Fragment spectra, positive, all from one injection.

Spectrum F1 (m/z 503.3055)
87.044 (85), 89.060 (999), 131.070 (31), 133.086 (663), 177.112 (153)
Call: [M+H]+ of undecaethylene glycol (C22H46O12); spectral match. OCCOCCOCCOCCOCCOCCOCCOCCOCCOCCOCCO. Compound class: Organooxygen compounds. Observed at 9.6 min.
Annotated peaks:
87.044 C4H7O2+
89.060 C4H9O2+
131.070 C6H11O3+
133.086 C6H13O3+
177.112 C8H17O4+

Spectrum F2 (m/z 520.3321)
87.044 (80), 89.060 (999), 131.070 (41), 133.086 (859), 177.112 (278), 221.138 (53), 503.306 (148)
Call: Putatively undecaethylene glycol (C22H46O12, [M+NH4]+): OCCOCCOCCOCCOCCOCCOCCOCCOCCOCCOCCO. Belongs to Organic oxygen compounds > Organooxygen compounds. Observed at 9.6 min.
Annotated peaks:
87.044 C4H7O2+
89.060 C4H9O2+
131.070 C6H11O3+
133.086 C6H13O3+
177.112 C8H17O4+
221.138 C10H21O5+
503.306 C22H47O12+ (NH3 lost)

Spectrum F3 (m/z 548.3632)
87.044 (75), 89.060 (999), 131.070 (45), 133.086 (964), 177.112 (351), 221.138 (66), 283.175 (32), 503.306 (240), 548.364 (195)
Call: Likely formula C24H50O12 ([M+NH4]+, ion C24H54NO12+). Class: Organooxygen compounds. Confidence 0.94. Observed at 9.6 min.
Possible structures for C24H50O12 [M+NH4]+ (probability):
CCOCCOCCOCCOCCOCCOCCOCCOCCOCCOCCOCCO (in silico), p=0.13
none of these, p=0.87
Annotated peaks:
87.044 C4H7O2+
89.060 C4H9O2+
131.070 C6H11O3+
133.086 C6H13O3+
177.112 C8H17O4+
221.138 C10H21O5+
503.306 C22H47O12+ (C2H7N lost)
548.364 C24H54NO12+ (precursor)

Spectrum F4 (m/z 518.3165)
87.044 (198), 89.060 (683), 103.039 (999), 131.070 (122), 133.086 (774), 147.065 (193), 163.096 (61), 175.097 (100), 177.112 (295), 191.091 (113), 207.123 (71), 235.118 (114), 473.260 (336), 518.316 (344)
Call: Likely formula C22H44O12 ([M+NH4]+, ion C22H48NO12+). Class: Carboxylic acids and derivatives. Confidence 0.93. Observed at 9.6 min.
Possible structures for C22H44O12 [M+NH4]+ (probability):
CCOC(=O)COCCOCCOCCOCCOCCOCCOCCOCCOCCO (in silico), p=0.20
COC(=O)CCOCCOCCOCCOCCOCCOCCOCCOCCOCCO, p=0.03
none of these, p=0.77
Annotated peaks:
87.044 C4H7O2+
89.060 C4H9O2+
103.039 C4H7O3+
131.070 C6H11O3+
133.086 C6H13O3+
147.065 C6H11O4+
163.096 C7H15O4+
175.097 C8H15O4+
177.112 C8H17O4+
191.091 C8H15O5+
207.123 C9H19O5+
235.118 C10H19O6+
473.260 C20H41O12+ (C2H7N lost)
518.316 C22H48NO12+ (precursor)

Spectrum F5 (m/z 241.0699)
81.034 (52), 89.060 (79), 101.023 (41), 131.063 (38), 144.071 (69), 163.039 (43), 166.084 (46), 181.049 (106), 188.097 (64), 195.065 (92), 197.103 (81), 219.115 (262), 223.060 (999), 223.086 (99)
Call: Likely formula C11H12O6 ([M+H]+, ion C11H13O6+). Confidence 0.90. Observed at 9.5 min.
Annotated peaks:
81.034 C5H5O+ (C6H8O5 lost)
89.060 C4H9O2+ (C7H4O4 lost)
101.023 C4H5O3+ (C7H8O3 lost)
163.039 C9H7O3+ (C2H6O3 lost)
181.049 C9H9O4+ (C2H4O2 lost)
195.065 C10H11O4+ (CH2O2 lost)
223.060 C11H11O5+ (H2O lost)

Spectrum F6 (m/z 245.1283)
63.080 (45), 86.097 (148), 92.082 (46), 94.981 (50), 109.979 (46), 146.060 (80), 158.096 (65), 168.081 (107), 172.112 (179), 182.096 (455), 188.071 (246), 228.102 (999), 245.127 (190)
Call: Ion formula C14H17N2O2+; adduct and structure open. Class: Harmala alkaloids. Confidence 1.00. Observed at 9.5 min.
Annotated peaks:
86.097 C5H12N+ (C9H5NO2 lost)
146.060 C9H8NO+ (C5H9NO lost)
158.096 C11H12N+ (C3H5NO2 lost)
168.081 C12H10N+ (C2H7NO2 lost)
172.112 C12H14N+ (C2H3NO2 lost)
182.096 C13H12N+ (CH5NO2 lost)
188.071 C11H10NO2+ (C3H7N lost)
228.102 C14H14NO2+ (NH3 lost)
245.127 C14H17N2O2+ (precursor)

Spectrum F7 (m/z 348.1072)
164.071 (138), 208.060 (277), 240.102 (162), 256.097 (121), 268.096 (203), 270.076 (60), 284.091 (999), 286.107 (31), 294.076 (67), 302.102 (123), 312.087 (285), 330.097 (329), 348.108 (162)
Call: Likely formula C17H17NO7 ([M+H]+, ion C17H18NO7+). Confidence 0.96. Observed at 9.6 min.
Annotated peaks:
164.071 C9H10NO2+ (C8H8O5 lost)
208.060 C10H10NO4+ (C7H8O3 lost)
240.102 C15H14NO2+ (C2H4O5 lost)
256.097 C15H14NO3+ (C2H4O4 lost)
268.096 C16H14NO3+ (CH4O4 lost)
270.076 C15H12NO4+ (C2H6O3 lost)
284.091 C16H14NO4+ (CH2O2 + H2O lost)
294.076 C17H12NO4+ (3 H2O lost)
302.102 C16H16NO5+ (CH2O2 lost)
312.087 C17H14NO5+ (2 H2O lost)
330.097 C17H16NO6+ (H2O lost)
348.108 C17H18NO7+ (precursor)

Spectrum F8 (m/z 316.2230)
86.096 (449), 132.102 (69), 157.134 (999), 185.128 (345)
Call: Likely formula C15H29N3O4 ([M+H]+, ion C15H30N3O4+). Confidence 0.98. Observed at 9.5 min.
Possible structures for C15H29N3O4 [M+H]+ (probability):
Ala-Ile-Ile, CCC(C)C(NC(=O)C(NC(=O)C(C)N)C(C)CC)C(=O)O, p=0.08
Ala-Ile-Leu, CCC(C)C(NC(=O)C(C)N)C(=O)NC(CC(C)C)C(=O)O, p=0.06
Ala-Leu-Ile, CCC(C)C(NC(=O)C(CC(C)C)NC(=O)C(C)N)C(=O)O, p=0.05
Ala-Leu-Leu, CC(C)CC(NC(=O)C(CC(C)C)NC(=O)C(C)N)C(=O)O, p=0.03
none of these, p=0.78
Annotated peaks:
86.096 C5H12N+
132.102 C6H14NO2+ (C9H16N2O2 lost)
157.134 C8H17N2O+ (C7H13NO3 lost)
185.128 C9H17N2O2+ (C6H13NO2 lost)

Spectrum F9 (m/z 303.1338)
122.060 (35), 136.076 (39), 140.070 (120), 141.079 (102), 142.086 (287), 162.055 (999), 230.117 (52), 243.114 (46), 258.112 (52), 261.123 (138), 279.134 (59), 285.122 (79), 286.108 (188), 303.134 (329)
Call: Likely formula C16H18N2O4 ([M+H]+, ion C16H19N2O4+). Confidence 0.83. Observed at 9.5 min.
Annotated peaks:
140.070 C7H10NO2+ (C9H9NO2 lost)
142.086 C7H12NO2+ (C9H7NO2 lost)
162.055 C9H8NO2+ (C7H11NO2 lost)
230.117 C14H16NO2+ (C2H3NO2 lost)
243.114 C14H15N2O2+ (C2H4O2 lost)
258.112 C15H16NO3+ (CH3NO lost)
261.123 C14H17N2O3+ (C2H2O lost)
285.122 C16H17N2O3+ (H2O lost)
286.108 C16H16NO4+ (NH3 lost)
303.134 C16H19N2O4+ (precursor)

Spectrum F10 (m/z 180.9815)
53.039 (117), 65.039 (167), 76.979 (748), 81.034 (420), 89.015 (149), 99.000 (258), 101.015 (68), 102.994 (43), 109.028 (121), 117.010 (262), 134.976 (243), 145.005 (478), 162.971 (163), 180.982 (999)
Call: Ion formula probably C6H7Cl2O2+. Confidence 0.77. Observed at 9.5 min.
Annotated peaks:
53.039 C4H5+ (C2H2Cl2O2 lost)
65.039 C5H5+ (CH2Cl2O2 lost)
76.979 C2H2ClO+ (C4H5ClO lost)
81.034 C5H5O+ (CH2Cl2O lost)
89.015 C4H6Cl+ (C2HClO2 lost)
99.000 C5H4Cl+ (CH3ClO2 lost)
101.015 C5H6Cl+ (CHClO2 lost)
102.994 C4H4ClO+ (C2H3ClO lost)
117.010 C5H6ClO+ (CHClO lost)
134.976 C5H5Cl2+ (CH2O2 lost)
145.005 C6H6ClO2+ (HCl lost)
162.971 C6H5Cl2O+ (H2O lost)
180.982 C6H7Cl2O2+ (precursor)

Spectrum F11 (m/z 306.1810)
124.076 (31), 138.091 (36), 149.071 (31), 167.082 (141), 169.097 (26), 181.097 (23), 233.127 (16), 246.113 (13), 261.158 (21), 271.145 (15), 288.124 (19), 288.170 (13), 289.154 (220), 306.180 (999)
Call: Ion formula probably C16H24N3O3+. Confidence 0.86. Observed at 9.6 min.
Annotated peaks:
124.076 C7H10NO+ (C9H14N2O2 lost)
138.091 C8H12NO+ (C8H12N2O2 lost)
149.071 C8H9N2O+ (C8H15NO2 lost)
167.082 C8H11N2O2+ (C8H13NO lost)
169.097 C8H13N2O2+ (C8H11NO lost)
181.097 C9H13N2O2+ (C7H11NO lost)
246.113 C14H16NO3+ (C2H8N2 lost)
271.145 C16H19N2O2+ (H2O + NH3 lost)
288.170 C16H22N3O2+ (H2O lost)
289.154 C16H21N2O3+ (NH3 lost)
306.180 C16H24N3O3+ (precursor)

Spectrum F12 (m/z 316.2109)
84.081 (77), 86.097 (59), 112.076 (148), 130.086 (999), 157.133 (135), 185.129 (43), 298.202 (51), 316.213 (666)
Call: Likely formula C16H29NO5 ([M+H]+, ion C16H30NO5+). Confidence 0.70. Observed at 9.6 min.
Annotated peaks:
84.081 C5H10N+
86.097 C5H12N+
112.076 C6H10NO+
130.086 C6H12NO2+ (C10H18O3 lost)
298.202 C16H28NO4+ (H2O lost)
316.213 C16H30NO5+ (precursor)

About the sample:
Sample origin: Homo sapiens
Extract: wet
Treatment: vegan diet
Material: stool
Method: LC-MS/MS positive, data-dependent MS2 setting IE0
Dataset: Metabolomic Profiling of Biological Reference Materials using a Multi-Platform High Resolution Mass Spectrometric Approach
Keywords: Metabolomics, Biofluid
